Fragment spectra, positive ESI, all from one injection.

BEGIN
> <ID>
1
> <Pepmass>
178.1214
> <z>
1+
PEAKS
91.0536  139 C7H7+ (loss of C4H9NO)
119.0484  435 C8H7O+ (loss of C3H9N)
178.1215  999 precursor
END
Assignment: Ion formula C11H16NO+; adduct and structure open. Confidence 1.00. Retention 0.9 min.
Chance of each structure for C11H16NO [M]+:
trimethyl(phenacyl)azanium, C[N+](C)(C)CC(=O)c1ccccc1 (15%)
(2-formylphenyl)methyl-trimethylazanium, C[N+](C)(C)Cc1ccccc1C=O (5%)
not listed (80%)

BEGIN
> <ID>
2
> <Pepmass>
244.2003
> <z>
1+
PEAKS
100.0751  67 C5H10NO+
100.1115  934 C6H14N+
117.1378  52 C6H17N2+
120.8776  62
128.0698  51 C6H10NO2+
174.9901  45
193.0007  38
197.9251  41
209.1636  272 C12H21N2O+ (loss of H2O + NH3)
226.1432  44
226.1779  46
227.1742  209 C12H23N2O2+ (loss of NH3)
244.2010  999 precursor
END
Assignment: Ion C12H26N3O2+, likely [M+H]+ of C12H25N3O2; structure open. Confidence 0.95. Retention 0.9 min.
Chance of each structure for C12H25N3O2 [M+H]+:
N'-(6-aminohexyl)hexanediamide, NCCCCCCNC(=O)CCCCC(N)=O (36%)
not listed (64%)

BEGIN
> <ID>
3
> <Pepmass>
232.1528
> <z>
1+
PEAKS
85.0280  14 C4H5O2+
87.0436  13 C4H7O2+
93.0694  12 C7H9+
94.0645  44 C6H8N+
95.0849  11 C7H11+
96.0437  67 C5H6NO+
96.0804  13 C6H10N+
100.0751  12 C5H10NO+
105.0541  12 C4H9O3+
107.0851  16 C8H11+
110.0592  18 C6H8NO+
113.0590  19 C6H9O2+
114.0545  28 C5H8NO2+
114.0905  18 C6H12NO+
122.0592  36 C7H8NO+
126.0539  13 C6H8NO2+
128.0696  78 C6H10NO2+
133.1002  22 C10H13+ (loss of CH9NO4)
135.0794  14 C9H11O+ (loss of C2H11NO3)
140.0703  12
141.0533  11
158.1162  20 C8H16NO2+ (loss of C3H6O2)
161.0949  14 C11H13O+ (loss of H9NO3)
166.9939  22
168.0651  15
178.1215  82 C11H16NO+ (loss of 3 H2O)
182.0800  20
182.9893  23
196.1318  118 C11H18NO2+ (loss of 2 H2O)
208.9099  13
208.9535  101
209.0410  34
214.1423  261 C11H20NO3+ (loss of H2O)
217.1079  12
226.9652  21
232.1531  999 precursor
END
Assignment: Ion formula C11H22NO4+; adduct and structure open. Confidence 0.99. Retention 0.9 min.

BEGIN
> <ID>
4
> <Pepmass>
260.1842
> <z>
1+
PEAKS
86.0959  21 C5H12N+
96.0802  21 C6H10N+
98.0957  22 C6H12N+
114.0906  38 C6H12NO+
172.9401  17
172.9537  38
190.9520  25
195.8879  21
195.9571  17
206.1525  40 C13H20NO+ (loss of 3 H2O)
213.9665  21
224.1631  139 C13H22NO2+ (loss of 2 H2O)
242.1736  360 C13H24NO3+ (loss of H2O)
260.1841  999 precursor
END
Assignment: Ion formula C13H26NO4+; adduct and structure open. Confidence 1.00. Retention 0.9 min.

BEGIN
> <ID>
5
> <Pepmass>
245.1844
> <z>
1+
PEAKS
83.0852  46 C6H11+
100.1115  864 C6H14N+
117.1379  75 C6H17N2+
209.1635  203 C12H21N2O+ (loss of 2 H2O)
210.1477  45 C12H20NO2+ (loss of H2O + NH3)
227.1741  102 C12H23N2O2+ (loss of H2O)
245.1845  999 precursor
END
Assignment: Ion C12H25N2O3+, likely [M+H]+ of C12H24N2O3; structure open. Confidence 0.99. Retention 1.1 min.
Chance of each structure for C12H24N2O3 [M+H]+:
6-(6-aminohexylamino)-6-oxohexanoic acid, NCCCCCCNC(=O)CCCCC(=O)O (in silico) (22%)
not listed (78%)

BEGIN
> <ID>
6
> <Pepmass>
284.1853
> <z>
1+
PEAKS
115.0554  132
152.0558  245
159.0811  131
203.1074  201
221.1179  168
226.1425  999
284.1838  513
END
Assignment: Unassigned. Retention 1.1 min.

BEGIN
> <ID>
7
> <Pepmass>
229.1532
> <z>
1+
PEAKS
86.0960  686 C5H12N+
116.0699  999 C5H10NO2+
183.1480  42 C10H19N2O+ (loss of CH2O2)
205.9269  47
229.1536  704 precursor
END
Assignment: Ion C11H21N2O3+, likely [M+H]+ of C11H20N2O3; structure open. Class: Carboxylic acids and derivatives. Confidence 0.99. Retention 1.2 min.
Chance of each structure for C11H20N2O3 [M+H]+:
Leucylproline, CC(C)CC(N)C(=O)N1CCCC1C(=O)O (36%)
H-Ile-Pro-OH, CCC(C)C(N)C(=O)N1CCCC1C(=O)O (15%)
not listed (49%)

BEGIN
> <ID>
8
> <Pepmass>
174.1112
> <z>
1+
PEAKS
85.0279  180 C4H5O2+ (loss of C4H11NO)
87.0434  41 C4H7O2+ (loss of C4H9NO)
89.0228  87 C3H5O3+ (loss of C5H11N)
99.0433  53 C5H7O2+ (loss of C3H9NO)
114.0539  43 C5H8NO2+ (loss of C3H8O)
114.0907  152 C6H12NO+ (loss of C2H4O2)
117.0538  942 C5H9O3+ (loss of C3H7N)
130.9655  42
132.0646  999 C5H10NO3+ (loss of C3H6)
148.9760  107
150.0132  53
151.0174  51
174.1114  803 precursor
END
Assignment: Ion C8H16NO3+, likely [M+H]+ of C8H15NO3; structure open. Confidence 0.83. Retention 1.3 min.

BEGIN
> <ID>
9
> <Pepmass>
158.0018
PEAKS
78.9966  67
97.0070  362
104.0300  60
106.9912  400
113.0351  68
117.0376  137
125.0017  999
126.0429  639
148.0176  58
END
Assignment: Unassigned. Retention 1.4 min.

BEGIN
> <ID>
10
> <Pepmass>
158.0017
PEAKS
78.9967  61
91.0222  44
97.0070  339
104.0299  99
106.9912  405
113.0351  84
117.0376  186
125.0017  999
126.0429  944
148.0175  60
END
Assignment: No confident match or formula. Retention 1.5 min.

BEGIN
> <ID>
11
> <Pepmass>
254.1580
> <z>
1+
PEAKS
77.0594  51 C3H9O2+
84.0805  100
84.9591  76
87.0436  659 C4H7O2+
89.0591  154 C4H9O2+
103.0383  309 C4H7O3+
103.0747  92 C5H11O2+
107.0698  47 C4H11O3+
120.0802  44
121.0837  55
131.0696  88 C6H11O3+
133.0856  40 C6H13O3+
136.1113  69
138.1270  161
163.0954  785 C7H15O4+ (loss of C3H9NO2)
166.0853  49 C9H12NO2+ (loss of CH12O4)
167.0878  55
191.0900  320 C8H15O5+ (loss of C2H9NO)
209.1006  999 C8H17O6+ (loss of C2H7N)
212.9448  61
219.1213  65 C10H19O5+ (loss of H2O + NH3)
230.9556  61
230.9944  42
236.1635  103
END
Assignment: Ion C10H24NO6+, likely [M+NH4]+ of C10H20O6; structure open. Confidence 0.93. Retention 1.6 min.
Chance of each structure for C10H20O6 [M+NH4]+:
ethyl 2-[2-[2-(2-hydroxyethoxy)ethoxy]ethoxy]acetate, CCOC(=O)COCCOCCOCCO (23%)
not listed (77%)

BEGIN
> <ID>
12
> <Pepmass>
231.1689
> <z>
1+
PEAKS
85.0644  50 C5H9O+
86.0959  767 C5H12N+
132.1010  932 C6H14NO2+ (loss of C5H9NO)
168.1007  42 C9H14NO2+ (loss of C2H9NO)
185.1635  250 C10H21N2O+ (loss of CH2O2)
186.1116  45 C9H16NO3+ (loss of C2H7N)
192.9595  40
196.1318  62 C11H18NO2+ (loss of H2O + NH3)
199.1510  133
207.9704  56
214.1423  116 C11H20NO3+ (loss of NH3)
231.1692  999 precursor
END
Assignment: Ion C11H23N2O3+, likely [M+H]+ of C11H22N2O3; structure open. Class: Carboxylic acids and derivatives. Confidence 0.97. Retention 1.8 min.

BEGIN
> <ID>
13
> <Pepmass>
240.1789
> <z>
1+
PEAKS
89.0592  465 C4H9O2+
103.0383  582 C4H7O3+
107.0695  56 C4H11O3+
121.0489  57 C4H9O4+
133.0850  254
136.9034  59
151.0957  46 C6H15O4+ (loss of C4H11NO)
165.0744  82
177.0750  65
177.1107  58 C8H17O4+ (loss of C2H9NO)
195.1214  999 C8H19O5+ (loss of C2H7N)
216.9137  61
END
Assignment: Ion C10H26NO5+, likely [M+NH4]+ of C10H22O5; structure open. Class: Organooxygen compounds. Confidence 0.91. Retention 1.9 min.
Chance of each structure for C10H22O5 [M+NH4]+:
3,6,9,12-Tetraoxatetradecan-1-ol, CCOCCOCCOCCOCCO (42%)
not listed (58%)

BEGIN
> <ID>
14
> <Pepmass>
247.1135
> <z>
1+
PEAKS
118.0854  116
215.0877  999 C8H16NaO5+ (loss of CH4O)
247.1135  818 precursor
END
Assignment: Ion formula C9H20NaO6+; adduct and structure open. Confidence 0.90. Retention 1.9 min.

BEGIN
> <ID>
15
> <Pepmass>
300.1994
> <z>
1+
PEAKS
86.0961  57
87.0435  999 C4H7O2+
89.0591  192 C4H9O2+
116.0696  46
130.1585  58
131.0695  252 C6H11O3+
133.0852  145 C6H13O3+
141.1012  130
159.0816  45
169.0960  117
177.1116  40
219.1214  448 C10H19O5+ (loss of C2H11NO2)
229.1530  275
237.1318  193 C10H21O6+ (loss of C2H9NO)
239.1476  195 C10H23O6+ (loss of C2H7NO)
END
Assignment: Ion C12H30NO7+, likely [M+NH4]+ of C12H26O7; structure open. Class: Organooxygen compounds. Confidence 0.99. Retention 2.1 min.
Chance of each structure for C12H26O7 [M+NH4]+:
Hexaethylene glycol, OCCOCCOCCOCCOCCOCCO (29%)
not listed (71%)

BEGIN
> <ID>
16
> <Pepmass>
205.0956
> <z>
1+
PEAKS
118.0643  86 C8H8N+ (loss of C3H5NO2)
132.0799  44 C9H10N+ (loss of C2H3NO2)
144.0798  119 C10H10N+ (loss of CH3NO2)
146.0590  718 C9H8NO+ (loss of C2H5NO)
149.0224  42
159.0907  82 C10H11N2+ (loss of CH2O2)
163.9391  44
170.0587  40 C11H8NO+ (loss of H2O + NH3)
188.0693  999 C11H10NO2+ (loss of NH3)
END
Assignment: [M+H]+, C11H12N2O2, c12ccccc1[nH]cc2CC(N)C(=O)O, Tryptophan [level 2] Ambiguous: O=C(O)CNCc1c[nH]c2ccccc12 fits too. Retention 2.1 min.

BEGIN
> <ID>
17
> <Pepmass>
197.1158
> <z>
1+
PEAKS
93.0693  88 C7H9+
95.0485  979 C6H7O+
97.0640  41 C6H9O+
99.0434  60 C5H7O2+ (loss of C6H10O)
105.0693  57 C8H9+ (loss of C3H8O3)
107.0848  173 C8H11+ (loss of C3H6O3)
109.0644  43 C7H9O+ (loss of C4H8O2)
109.1005  104 C8H13+ (loss of C3H4O3)
115.0860  92
119.0847  113 C9H11+ (loss of C2H6O3)
133.1003  332 C10H13+ (loss of CH2O2 + H2O)
135.1159  266 C10H15+ (loss of CH2O3)
137.0952  134 C9H13O+ (loss of C2H4O2)
139.0742  74 C8H11O2+ (loss of C3H6O)
141.0536  999 C7H9O3+ (loss of C4H8)
151.1109  55 C10H15O+ (loss of CH2O2)
161.0950  154 C11H13O+ (loss of 2 H2O)
179.1055  654 C11H15O2+ (loss of H2O)
197.1154  559 precursor
END
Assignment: Ion C11H17O3+, likely [M+H]+ of C11H16O3; structure open. Confidence 0.75. Retention 2.2 min.
Chance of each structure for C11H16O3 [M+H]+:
Loliolide, CC1(C)CC(O)CC2(C)OC(=O)C=C12 (11%)
not listed (89%)

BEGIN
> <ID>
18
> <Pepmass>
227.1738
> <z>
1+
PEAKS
79.0539  16 C6H7+
86.0959  18 C5H12N+
96.0801  190 C6H10N+
97.0642  9 C6H9O+
113.1066  31 C6H13N2+
114.0906  131 C6H12NO+
115.0746  11 C6H11O2+
209.1634  219 C12H21N2O+ (loss of H2O)
227.1739  999 precursor
END
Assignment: Ion formula C12H23N2O2+; adduct and structure open. Confidence 0.99. Retention 2.2 min.

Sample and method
Source given for the study: environmental samples
MS platform: Q Exactive
Preparation in this study: Seawater DOM extracted by PPL solid-phase extraction; aerosol samples collected on filters; LC-MS/MS on Q Exactive; 10 uL injection for DOM.
Material: sea spray aerosol
Time: time point A
Bloom: 2
Setting: BEAST 2018 mesocosm experiment
Title: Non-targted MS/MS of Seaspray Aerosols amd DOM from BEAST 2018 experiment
